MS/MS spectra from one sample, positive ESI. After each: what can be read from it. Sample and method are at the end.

Scan(id="F1", charge="1+", selectedIonMz=323.1237, ms2={85.0284: (2, "C4H5O2+"), 138.0552: (2, "C7H8NO2+ loss of C8H11NO4"), 139.0582: 2, 217.1332: (2, "C13H17N2O+ loss of C2H2O5"), 233.1285: (3, "C13H17N2O2+ loss of C2H2O4"), 243.1130: (4, "C14H15N2O2+ loss of CH4O4"), 259.1074: (3, "C14H15N2O3+ loss of CH2O2 + H2O"), 260.0918: (2, "C14H14NO4+ loss of CH5NO2"), 261.1238: (8, "C14H17N2O3+ loss of CH2O3"), 261.1489: 3, 277.1191: 4, 278.1027: (2, "C14H16NO5+ loss of CH3NO"), 287.0992: 6, 305.0763: 2, 305.1130: (22, "C15H17N2O5+ loss of H2O"), 305.1502: 4, 306.0966: (4, "C15H16NO6+ loss of NH3"), 323.1238: (100, "C15H19N2O6+ precursor")})
ID: Ion formula C15H19N2O6+; adduct and structure open. Estimated probability 0.99. Eluted at 2.0 min.

Scan(id="F2", charge="1+", selectedIonMz=282.1335, ms2={105.0697: (2, "C8H9+ loss of C6H11NO5"), 131.0849: (2, "C10H11+ loss of C4H9NO5"), 149.0959: (8, "C10H13O+ loss of C4H7NO4"), 151.0752: (7, "C9H11O2+ loss of C5H9NO3"), 160.0756: (2, "C10H10NO+ loss of C4H10O4"), 176.1062: (2, "C11H14NO+ loss of C3H6O4"), 178.0861: (11, "C10H12NO2+ loss of C4H8O3"), 191.1064: (6, "C12H15O2+ loss of C2H5NO3"), 194.1173: (8, "C11H16NO2+ loss of C3H4O3"), 218.1179: (2, "C13H16NO2+ loss of CH2O2 + H2O"), 222.1125: (3, "C12H16NO3+ loss of C2H4O2"), 224.0917: (12, "C11H14NO4+ loss of C3H6O"), 236.1279: (23, "C13H18NO3+ loss of CH2O2"), 240.1227: (5, "C12H18NO4+ loss of C2H2O"), 246.1320: 2, 264.0840: 3, 264.1198: 3, 282.1335: (100, "C14H20NO5+ precursor")})
ID: C14H20NO5+; most likely C14H19NO5 as [M+H]+. No structure assigned. Class: Carboxylic acids and derivatives. Estimated probability 0.95. Eluted at 2.0 min.
Candidates for C14H19NO5 [M+H]+, with the chance of each: CC(=O)C=CC=C(C)C1CNC(C(=O)O)C1CC(=O)O (in silico): 0.22; not listed: 0.78

Scan(id="F3", charge="1+", selectedIonMz=238.1073, ms2={119.0730: 4, 120.0808: (4, "C8H10N+ loss of C4H6O4"), 146.0963: (44, "C10H12N+ loss of C2H4O4"), 164.1067: (4, "C10H14NO+ loss of C2H2O3"), 192.1016: (100, "C11H14NO2+ loss of CH2O2"), 220.0963: (13, "C12H14NO3+ loss of H2O"), 238.1066: (26, "C12H16NO4+ precursor")})
ID: C12H16NO4+; most likely C12H15NO4 as [M+H]+. No structure assigned. Class: Carboxylic acids and derivatives. Estimated probability 0.98. Eluted at 2.1 min.
Candidates for C12H15NO4 [M+H]+, with the chance of each: 1-carboxyethylphenylalanine, CC(NC(Cc1ccccc1)C(=O)O)C(=O)O: 0.30; not listed: 0.70

Scan(id="F4", charge="1+", selectedIonMz=264.1230, ms2={86.0964: (1, "C5H12N+ loss of C9H6O4"), 95.0490: (1, "C6H7O+ loss of C8H11NO3"), 111.0439: (1, "C6H7O2+ loss of C8H11NO2"), 126.0547: (1, "C6H8NO2+ loss of C8H10O2"), 138.0549: (1, "C7H8NO2+ loss of C7H10O2"), 140.0703: (1, "C7H10NO2+ loss of C7H8O2"), 144.0656: (2, "C6H10NO3+ loss of C8H8O"), 155.0702: (1, "C8H11O3+ loss of C6H7NO"), 160.1119: (2, "C11H14N+ loss of C3H4O4"), 178.0855: (1, "C10H12NO2+ loss of C4H6O2"), 196.0969: (1, "C10H14NO3+ loss of C4H4O"), 214.1068: (1, "C10H16NO4+ loss of C4H2"), 218.1171: (4, "C13H16NO2+ loss of CH2O2"), 220.1341: 1, 222.1130: (1, "C12H16NO3+ loss of C2H2O"), 246.1119: (7, "C14H16NO3+ loss of H2O"), 246.1510: 1, 264.1232: (100, "C14H18NO4+ precursor")})
ID: Ion formula C14H18NO4+; adduct and structure open. Estimated probability 1.00. Eluted at 2.1 min.

Scan(id="F5", charge="1+", selectedIonMz=198.1123, ms2={151.0625: (13, "C8H9NO2+•"), 166.0861: (100, "C9H12NO2+ loss of CH4O"), 180.0653: 5, 180.1378: 4, 198.1100: (9, "C10H16NO3+ precursor")})
ID: C10H16NO3+; most likely C10H15NO3 as [M+H]+. No structure assigned. Estimated probability 0.96. Eluted at 2.1 min.

Scan(id="F6", charge="1+", selectedIonMz=234.1124, ms2={95.0489: (1, "C6H7O+ loss of C7H9NO2"), 99.0440: (1, "C5H7O2+ loss of C8H9NO"), 114.0552: (1, "C5H8NO2+ loss of C8H8O"), 125.0596: (2, "C7H9O2+ loss of C6H7NO"), 128.0703: (2, "C6H10NO2+ loss of C7H6O"), 173.0816: 1, 174.0572: 1, 181.0861: (1, "C10H13O3+ loss of C3H3N"), 188.1069: (19, "C12H14NO+ loss of CH2O2"), 189.0672: 1, 190.1222: (3, "C12H16NO+ loss of CO2"), 202.1064: 1, 206.1176: (1, "C12H16NO2+ loss of CO"), 216.0486: 1, 216.1015: (6, "C13H14NO2+ loss of H2O"), 216.1377: 1, 217.1061: 3, 234.1119: (100, "C13H16NO3+ precursor")})
ID: Ion formula C13H16NO3+; adduct and structure open. Estimated probability 1.00. Eluted at 2.1 min.

Scan(id="F7", charge="1+", selectedIonMz=262.1437, ms2={85.0651: (1, "C5H9O+ loss of C10H11NO2"), 120.0805: (1, "C8H10N+ loss of C7H10O3"), 123.0801: (1, "C8H11O+ loss of C7H9NO2"), 125.0598: (1, "C7H9O2+ loss of C8H11NO"), 126.0549: (1, "C6H8NO2+ loss of C9H12O"), 165.0540: (1, "C9H9O3+ loss of C6H11N"), 168.0654: (1, "C8H10NO3+ loss of C7H10"), 179.1063: (1, "C11H15O2+ loss of C4H5NO"), 184.0969: (1, "C9H14NO3+ loss of C6H6"), 198.1279: (1, "C14H16N+ loss of CH2O2 + H2O"), 202.1228: (1, "C13H16NO+ loss of C2H4O2"), 216.1024: (1, "C13H14NO2+ loss of C2H6O"), 216.1386: (2, "C14H18NO+ loss of CH2O2"), 217.1260: 1, 221.1169: (3, "C13H17O3+ loss of C2H3N"), 244.0971: 1, 244.1340: (2, "C15H18NO2+ loss of H2O"), 262.1440: (100, "C15H20NO3+ precursor")})
ID: Ion formula C15H20NO3+; adduct and structure open. Estimated probability 0.99. Eluted at 2.1 min.

Scan(id="F8", charge="1+", selectedIonMz=252.1230, ms2={162.0911: (6, "C10H12NO+ loss of C3H6O3"), 178.0858: (14, "C10H12NO2+ loss of C3H6O2"), 206.0809: (18, "C11H12NO3+ loss of C2H6O"), 206.1167: (6, "C12H16NO2+ loss of CH2O2"), 234.0777: 10, 234.1123: (100, "C13H16NO3+ loss of H2O"), 234.1500: 5, 252.1233: (56, "C13H18NO4+ precursor")})
ID: C13H18NO4+; most likely C13H17NO4 as [M+H]+. No structure assigned. Estimated probability 0.91. Eluted at 2.2 min.

Scan(id="F9", charge="1+", selectedIonMz=237.1234, ms2={87.0441: (11, "C4H7O2+ loss of C8H10N2O"), 115.0753: (3, "C6H11O2+ loss of C6H6N2O"), 131.0703: (1, "C6H11O3+ loss of C6H6N2"), 134.0964: (1, "C9H12N+ loss of C3H5NO3"), 140.0703: (1, "C7H10NO2+ loss of C5H7NO"), 172.9770: 1, 175.1227: (2, "C11H15N2+ loss of CH2O3"), 177.1026: (6, "C10H13N2O+ loss of C2H4O2"), 191.1181: (4, "C11H15N2O+ loss of CH2O2"), 192.1015: (2, "C11H14NO2+ loss of CH3NO"), 193.0975: (2, "C10H13N2O2+ loss of C2H4O"), 193.1337: (1, "C11H17N2O+ loss of CO2"), 201.1028: (3, "C12H13N2O+ loss of 2 H2O"), 219.0779: 6, 219.1130: (17, "C12H15N2O2+ loss of H2O"), 219.1369: 2, 220.0964: (2, "C12H14NO3+ loss of NH3"), 237.1234: (100, "C12H17N2O3+ precursor")})
ID: Ion formula C12H17N2O3+; adduct and structure open. Estimated probability 0.99. Eluted at 2.2 min.

Scan(id="F10", charge="1+", selectedIonMz=267.1341, ms2={87.0441: (3, "C4H7O2+ loss of C9H12N2O2"), 103.0390: (10, "C4H7O3+ loss of C9H12N2O"), 113.0595: (3, "C6H9O2+ loss of C7H10N2O2"), 152.0703: (2, "C8H10NO2+ loss of C5H9NO2"), 175.0753: (2, "C11H11O2+ loss of C2H8N2O2"), 176.0704: (3, "C10H10NO2+ loss of C3H9NO2"), 178.0859: (2, "C10H12NO2+ loss of C3H7NO2"), 179.0814: (3, "C9H11N2O2+ loss of C4H8O2"), 189.1021: (3, "C11H13N2O+ loss of C2H6O3"), 190.0867: (5, "C11H12NO2+ loss of C2H7NO2"), 203.1180: (3, "C12H15N2O+ loss of CH2O2 + H2O"), 221.1280: (5, "C12H17N2O2+ loss of CH2O2"), 222.1118: (3, "C12H16NO3+ loss of CH3NO"), 231.1133: (4, "C13H15N2O2+ loss of 2 H2O"), 249.0874: 11, 249.1235: (30, "C13H17N2O3+ loss of H2O"), 250.1055: 4, 267.1342: (100, "C13H19N2O4+ precursor")})
ID: Ion formula C13H19N2O4+; adduct and structure open. Estimated probability 0.95. Eluted at 2.3 min.

Scan(id="F11", charge="1+", selectedIonMz=292.1544, ms2={84.0808: (1, "C5H10N+"), 96.0807: (6, "C6H10N+ loss of C10H12O4"), 110.0963: (3, "C7H12N+ loss of C9H10O4"), 119.0855: (1, "C9H11+ loss of C7H11NO4"), 162.0917: (2, "C10H12NO+ loss of C6H10O3"), 180.1019: (1, "C10H14NO2+ loss of C6H8O2"), 228.1386: (3, "C15H18NO+ loss of CH2O2 + H2O"), 246.1494: (1, "C15H20NO2+ loss of CH2O2"), 248.1287: (1, "C14H18NO3+ loss of C2H4O"), 248.1660: 1, 256.1334: (2, "C16H18NO2+ loss of 2 H2O"), 274.1104: 1, 274.1438: (18, "C16H20NO3+ loss of H2O"), 275.1055: 1, 275.1404: 1, 292.1546: (100, "C16H22NO4+ precursor")})
ID: C16H22NO4+; most likely C16H21NO4 as [M+H]+. No structure assigned. Estimated probability 0.92. Eluted at 2.3 min.
Candidates for C16H21NO4 [M+H]+, with the chance of each: O=C1CC2CC3C(=O)C4(O)N5CCCC13C4(C2)C(O)CC5: 0.18; O=C1C=C2C(O)(CCCN3CCC4=CCC(O)CC423)CO1: 0.12; not listed: 0.70

Scan(id="F12", charge="1+", selectedIonMz=214.1437, ms2={88.0393: (3, "C3H6NO2+ loss of C8H14O"), 91.0542: (2, "C7H7+ loss of C4H13NO3"), 93.0699: (2, "C7H9+ loss of C4H11NO3"), 95.0855: (2, "C7H11+ loss of C4H9NO3"), 105.0698: (2, "C8H9+ loss of C3H11NO3"), 119.0854: (15, "C9H11+ loss of C2H9NO3"), 133.1011: (8, "C10H13+ loss of CH7NO3"), 136.1120: (24, "C9H14N+ loss of C2H6O3"), 142.0861: (6, "C7H12NO2+ loss of C4H8O"), 149.9403: 2, 152.0705: (2, "C8H10NO2+ loss of C3H10O"), 154.1225: (13, "C9H16NO+ loss of C2H4O2"), 178.1224: (5, "C11H16NO+ loss of 2 H2O"), 196.0239: 5, 196.0599: 4, 196.0957: 2, 196.1329: (26, "C11H18NO2+ loss of H2O"), 214.1435: (100, "C11H20NO3+ precursor")})
ID: Ion formula C11H20NO3+; adduct and structure open. Estimated probability 1.00. Eluted at 2.3 min.

Scan(id="F13", charge="1+", selectedIonMz=239.1488, ms2={89.0596: (100, "C4H9O2+ loss of C6H14O4"), 133.0857: (44, "C6H13O3+ loss of C4H10O3"), 177.1120: (5, "C8H17O4+ loss of C2H6O2"), 239.1495: (11, "C10H23O6+ precursor")})
ID: Ion formula C10H23O6+; adduct and structure open. Class: Organooxygen compounds. Estimated probability 1.00. Eluted at 2.4 min.

Scan(id="F14", charge="1+", selectedIonMz=282.1910, ms2={84.0810: (5, "C5H10N+ loss of C7H18O6"), 89.0597: (100, "C4H9O2+ loss of C8H19NO4"), 133.0858: (69, "C6H13O3+ loss of C6H15NO3"), 151.0963: (7, "C6H15O4+ loss of C6H13NO2"), 177.1127: (12, "C8H17O4+ loss of C4H11NO2"), 194.1371: 4, 195.1235: 4, 214.1072: 7, 218.0822: 6, 222.1492: 5, 236.0930: 4, 239.1488: (77, "C10H23O6+ loss of C2H5N"), 246.0764: 4, 254.1877: 8, 264.0869: 14, 264.1242: 9, 264.1649: 10, 265.1194: 5})
ID: Ion formula C12H28NO6+; adduct and structure open. Estimated probability 0.99. Eluted at 2.4 min.

Scan(id="F15", charge="1+", selectedIonMz=222.1488, ms2={87.0442: (4, "C4H7O2+ loss of C9H13N"), 91.0542: (59, "C7H7+ loss of C6H13NO2"), 130.0861: (13, "C6H12NO2+ loss of C7H8"), 136.1118: (3, "C9H14N+ loss of C4H6O2"), 157.9733: 3, 176.1061: (5, "C11H14NO+ loss of C2H6O"), 194.1179: (4, "C11H16NO2+ loss of C2H4"), 204.0656: 5, 204.1005: 9, 204.1378: (7, "C13H18NO+ loss of H2O"), 222.1487: (100, "C13H20NO2+ precursor")})
ID: Ion formula C13H20NO2+; adduct and structure open. Estimated probability 1.00. Eluted at 2.4 min.

Scan(id="F16", charge="1+", selectedIonMz=282.1699, ms2={84.0807: (1, "C5H10N+ loss of C10H14O4"), 89.0597: 20, 133.0858: 16, 151.0966: (1, "C6H15O4+ loss of C9H9N"), 177.1122: 3, 195.1229: 1, 214.1070: (2, "C10H16NO4+ loss of C5H8"), 222.1483: (1, "C13H20NO2+ loss of C2H4O2"), 236.1296: 1, 239.1487: 16, 246.0769: 1, 246.1124: 1, 254.1786: 1, 264.0839: 3, 264.1241: 3, 264.1634: 2, 265.1207: 1, 282.1707: (100, "C15H24NO4+ precursor")})
ID: Ion formula C15H24NO4+; adduct and structure open. Estimated probability 0.98. Eluted at 2.4 min.

Scan(id="F17", charge="1+", selectedIonMz=297.1441, ms2={124.0757: (3, "C7H10NO+ loss of C7H11NO4"), 187.0278: 3, 205.0858: (4, "C12H13O3+ loss of C2H8N2O2"), 208.0972: (3, "C11H14NO3+ loss of C3H7NO2"), 215.1180: (3, "C13H15N2O+ loss of CH6O4"), 233.0815: (4, "C13H13O4+ loss of CH8N2O"), 234.1130: (3, "C13H16NO3+ loss of CH5NO2"), 235.1075: (3, "C12H15N2O3+ loss of C2H6O2"), 237.1245: 3, 251.1021: (4, "C12H15N2O4+ loss of C2H6O"), 251.1396: (5, "C13H19N2O3+ loss of CH2O2"), 253.1183: (3, "C12H17N2O4+ loss of C2H4O"), 261.1233: (26, "C14H17N2O3+ loss of 2 H2O"), 279.0970: 13, 279.1336: (23, "C14H19N2O4+ loss of H2O"), 280.0817: 5, 280.1164: 5, 297.1448: (100, "C14H21N2O5+ precursor")})
ID: Ion formula C14H21N2O5+; adduct and structure open. Estimated probability 0.99. Eluted at 2.4 min.

Scan(id="F18", charge="1+", selectedIonMz=298.1858, ms2={87.0440: (12, "C4H7O2+"), 89.0597: (28, "C4H9O2+"), 103.0389: (56, "C4H7O3+ loss of C8H21NO4"), 103.0752: (4, "C5H11O2+ loss of C7H17NO5"), 121.0858: (20, "C5H13O3+ loss of C7H15NO4"), 131.0701: (20, "C6H11O3+ loss of C6H17NO4"), 133.0857: (38, "C6H13O3+ loss of C6H15NO4"), 136.0616: 10, 147.0650: (11, "C6H11O4+ loss of C6H17NO3"), 151.0963: (4, "C6H15O4+ loss of C6H13NO3"), 207.1225: (42, "C9H19O5+ loss of C3H9NO2"), 235.1174: (28, "C10H19O6+ loss of C2H9NO"), 253.1280: (100, "C10H21O7+ loss of C2H7N"), 298.1892: (7, "C12H28NO7+ precursor")})
ID: C12H28NO7+; most likely C12H24O7 as [M+NH4]+. No structure assigned. Class: Carboxylic acids and derivatives. Estimated probability 0.97. Eluted at 2.5 min.
Candidates for C12H24O7 [M+NH4]+, with the chance of each: CCOC(=O)COCCOCCOCCOCCO: 0.48; not listed: 0.52

Scan(id="F19", charge="1+", selectedIonMz=339.1660, ms2={117.0545: (4, "C5H9O3+"), 137.0704: (3, "C7H9N2O+"), 153.0657: (3, "C7H9N2O2+ loss of C8H14N2O3"), 154.0969: (3, "C7H12N3O+ loss of C8H11NO4"), 187.0600: (2, "C8H11O5+ loss of C7H12N4"), 209.0557: (6, "C9H9N2O4+ loss of C6H14N2O"), 226.0821: (45, "C9H12N3O4+ loss of C6H11NO"), 249.1716: (4, "C13H21N4O+ loss of C2H2O4"), 250.1544: (2, "C13H20N3O2+ loss of C2H3NO3"), 267.1814: (9, "C13H23N4O2+ loss of C2O3"), 277.1658: (10, "C14H21N4O2+ loss of CH2O3"), 293.1112: 3, 293.1601: (3, "C14H21N4O3+ loss of CH2O2"), 295.1755: (2, "C14H23N4O3+ loss of CO2"), 303.1342: 3, 321.1067: 6, 321.1494: 10, 339.1644: (100, "C15H23N4O5+ precursor")})
ID: Ion formula C15H23N4O5+; adduct and structure open. Class: Carboxylic acids and derivatives. Estimated probability 0.99. Eluted at 2.5 min.

Scan(id="F20", charge="1+", selectedIonMz=295.1286, ms2={206.1174: (2, "C12H16NO2+ loss of C2H3NO3"), 222.1199: 2, 231.1131: (33, "C13H15N2O2+ loss of CH2O2 + H2O"), 232.0967: (2, "C13H14NO3+ loss of CH5NO2"), 233.0930: 3, 233.1289: (3, "C13H17N2O2+ loss of CH2O3"), 249.1232: (8, "C13H17N2O3+ loss of CH2O2"), 251.1392: (2, "C13H19N2O3+ loss of CO2"), 254.1019: (3, "C12H16NO5+ loss of C2H3N"), 259.1085: 7, 277.0829: 4, 277.1181: (49, "C14H17N2O4+ loss of H2O"), 277.1519: 3, 278.1012: (3, "C14H16NO5+ loss of NH3"), 295.1290: (100, "C14H19N2O5+ precursor")})
ID: Ion formula C14H19N2O5+; adduct and structure open. Estimated probability 1.00. Eluted at 2.5 min.

Scan(id="F21", charge="1+", selectedIonMz=266.1750, ms2={83.0492: (4, "C5H7O+ loss of C10H17NO2"), 111.0440: (18, "C6H7O2+ loss of C9H17NO"), 124.0756: (19, "C7H10NO+ loss of C8H14O2"), 188.1063: (2, "C12H14NO+ loss of C3H10O2"), 192.1015: (2, "C11H14NO2+ loss of C4H10O"), 198.1119: (4, "C10H16NO3+ loss of C5H8"), 202.0862: 2, 204.1016: (3, "C12H14NO2+ loss of C3H10O"), 206.1177: (2, "C12H16NO2+ loss of C3H8O"), 220.0974: 2, 221.1288: 2, 230.0812: 3, 234.1123: 5, 248.0900: 9, 248.1286: 6, 249.0862: 5, 249.1238: 2, 266.1749: (100, "C15H24NO3+ precursor")})
ID: Ion formula C15H24NO3+; adduct and structure open. Estimated probability 0.99. Eluted at 2.5 min.

Scan(id="F22", charge="1+", selectedIonMz=266.1387, ms2={83.0493: (2, "C5H7O+ loss of C9H13NO3"), 111.0440: (14, "C6H7O2+ loss of C8H13NO2"), 124.0756: (14, "C7H10NO+ loss of C7H10O3"), 174.0910: (1, "C11H12NO+ loss of C3H8O3"), 198.1117: (2, "C10H16NO3+ loss of C4H4O"), 202.0860: (2, "C12H12NO2+ loss of C2H8O2"), 204.1021: (1, "C12H14NO2+ loss of C2H6O2"), 206.1176: (1, "C12H16NO2+ loss of C2H4O2"), 220.0972: (1, "C12H14NO3+ loss of C2H6O"), 221.1287: 1, 230.0810: 2, 234.1120: (4, "C13H16NO3+ loss of CH4O"), 248.0903: 8, 248.1285: (7, "C14H18NO3+ loss of H2O"), 248.1651: 1, 249.0872: 3, 249.1227: 2, 266.1388: (100, "C14H20NO4+ precursor")})
ID: Ion formula C14H20NO4+; adduct and structure open. Estimated probability 0.99. Eluted at 2.5 min.

Scan(id="F23", charge="1+", selectedIonMz=325.1394, ms2={124.0756: (5, "C7H10NO+"), 215.1069: (5, "C14H15O2+ loss of CH6N2O4"), 218.1171: (6, "C13H16NO2+ loss of C2H5NO4"), 221.1283: (5, "C12H17N2O2+ loss of C3H4O4"), 235.1440: (5, "C13H19N2O2+ loss of C2H2O4"), 261.1205: 8, 262.1062: (8, "C14H16NO4+ loss of CH5NO2"), 263.1384: (5, "C14H19N2O3+ loss of CH2O3"), 279.0905: 5, 279.1335: (28, "C14H19N2O4+ loss of CH2O2"), 284.1131: (6, "C13H18NO6+ loss of C2H3N"), 289.1153: 13, 290.1009: 7, 293.1132: (6, "C14H17N2O5+ loss of CH4O"), 307.0898: 12, 307.1283: (43, "C15H19N2O5+ loss of H2O"), 308.1138: 12, 325.1400: (100, "C15H21N2O6+ precursor")})
ID: Ion formula C15H21N2O6+; adduct and structure open. Estimated probability 0.99. Eluted at 2.5 min.

Scan(id="F24", charge="1+", selectedIonMz=222.1125, ms2={147.0676: (12, "C9H9NO+•"), 161.0832: 6, 176.1068: (64, "C11H14NO+ loss of CH2O2"), 204.1017: (90, "C12H14NO2+ loss of H2O"), 222.1124: (100, "C12H16NO3+ precursor")})
ID: C12H16NO3+; most likely C12H15NO3 as [M+H]+. No structure assigned. Estimated probability 0.92. Eluted at 2.6 min.

Scan(id="F25", charge="1+", selectedIonMz=265.1548, ms2={136.0752: (1, "C8H10NO+ loss of C6H11NO2"), 189.1027: (1, "C11H13N2O+ loss of C3H8O2"), 191.0818: (1, "C10H11N2O2+ loss of C4H10O"), 203.1178: (3, "C12H15N2O+ loss of C2H6O2"), 204.1021: (1, "C12H14NO2+ loss of C2H7NO"), 206.1178: (1, "C12H16NO2+ loss of C2H5NO"), 219.1132: (3, "C12H15N2O2+ loss of C2H6O"), 221.1285: (14, "C12H17N2O2+ loss of C2H4O"), 224.0921: 2, 229.0966: 2, 229.1332: (1, "C14H17N2O+ loss of 2 H2O"), 247.0349: 2, 247.0709: 1, 247.1080: 13, 247.1442: (11, "C14H19N2O2+ loss of H2O"), 248.0922: 2, 248.1286: (3, "C14H18NO3+ loss of NH3"), 265.1552: (100, "C14H21N2O3+ precursor")})
ID: Ion formula C14H21N2O3+; adduct and structure open. Estimated probability 0.99. Eluted at 2.6 min.

Scan(id="F26", charge="1+", selectedIonMz=242.1501, ms2={164.1071: (8, "C10H14NO+ loss of CH6N2O2"), 182.1174: (20, "C10H16NO2+ loss of CH4N2O"), 182.1537: 3, 200.1280: (74, "C10H18NO3+ loss of CH2N2"), 224.0910: 6, 224.1644: 3, 225.1239: (4, "C11H17N2O3+ loss of NH3"), 242.1498: (100, "C11H20N3O3+ precursor")})
ID: C11H20N3O3+; most likely C11H19N3O3 as [M+H]+. No structure assigned. Estimated probability 0.94. Eluted at 2.8 min.
Candidates for C11H19N3O3 [M+H]+, with the chance of each: CC1(O)CC2CNC(=N)NC2(C)C(=O)CC1O: 0.11; CC12CC3CNC(=N)NC3(C)C(O)(CC1O)O2: 0.09; not listed: 0.80

Scan(id="F27", charge="1+", selectedIonMz=188.0918, ms2={86.0601: (17, "C4H8NO+ loss of C4H6O3"), 96.0443: (18, "C5H6NO+ loss of C3H8O3"), 114.0549: (41, "C5H8NO2+ loss of C3H6O2"), 126.1030: 5, 128.0705: (100, "C6H10NO2+ loss of C2H4O2"), 142.0499: (7, "C6H8NO3+ loss of C2H6O"), 142.0861: (18, "C7H12NO2+ loss of CH2O2"), 146.0811: (97, "C6H12NO3+ loss of C2H2O"), 156.0654: (51, "C7H10NO3+ loss of CH4O"), 170.0263: 5, 170.0808: (5, "C8H12NO3+ loss of H2O"), 188.0922: (15, "C8H14NO4+ precursor")})
ID: Ion formula C8H14NO4+; adduct and structure open. Estimated probability 1.00. Eluted at 2.8 min.

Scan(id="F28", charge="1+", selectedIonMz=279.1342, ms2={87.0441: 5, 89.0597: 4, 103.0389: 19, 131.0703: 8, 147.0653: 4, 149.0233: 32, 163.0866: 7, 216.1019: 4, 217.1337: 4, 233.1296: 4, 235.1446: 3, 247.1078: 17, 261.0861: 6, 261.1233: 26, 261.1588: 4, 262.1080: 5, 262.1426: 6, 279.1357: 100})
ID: No annotation. Eluted at 2.8 min.

Scan(id="F29", charge="1+", selectedIonMz=294.1701, ms2={96.0808: (3, "C6H10N+ loss of C10H14O4"), 161.0963: (1, "C11H13O+ loss of C5H11NO3"), 165.0546: (1, "C9H9O3+ loss of C7H15NO"), 165.0906: (1, "C10H13O2+ loss of C6H11NO2"), 179.1069: (1, "C11H15O2+ loss of C5H9NO2"), 189.0905: (1, "C12H13O2+ loss of C4H11NO2"), 203.1067: (2, "C13H15O2+ loss of C3H9NO2"), 221.1169: (4, "C13H17O3+ loss of C3H7NO"), 230.1539: (3, "C15H20NO+ loss of CH2O2 + H2O"), 248.1653: 3, 253.1185: 2, 253.1555: 1, 258.1490: (1, "C16H20NO2+ loss of 2 H2O"), 276.0868: 2, 276.1248: 3, 276.1601: (5, "C16H22NO3+ loss of H2O"), 276.1916: 1, 294.1701: (100, "C16H24NO4+ precursor")})
ID: Ion formula C16H24NO4+; adduct and structure open. Estimated probability 0.99. Eluted at 2.8 min.

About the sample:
Source given for the study: environmental samples
MS platform: Q Exactive
Preparation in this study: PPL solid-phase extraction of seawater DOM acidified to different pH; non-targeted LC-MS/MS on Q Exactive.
Material: seawater dissolved organic matter
Extract: PPL solid-phase extraction at pH 3
Setting: coastal pier, seawater
Treatment: sample pH 3 before extraction
Dataset: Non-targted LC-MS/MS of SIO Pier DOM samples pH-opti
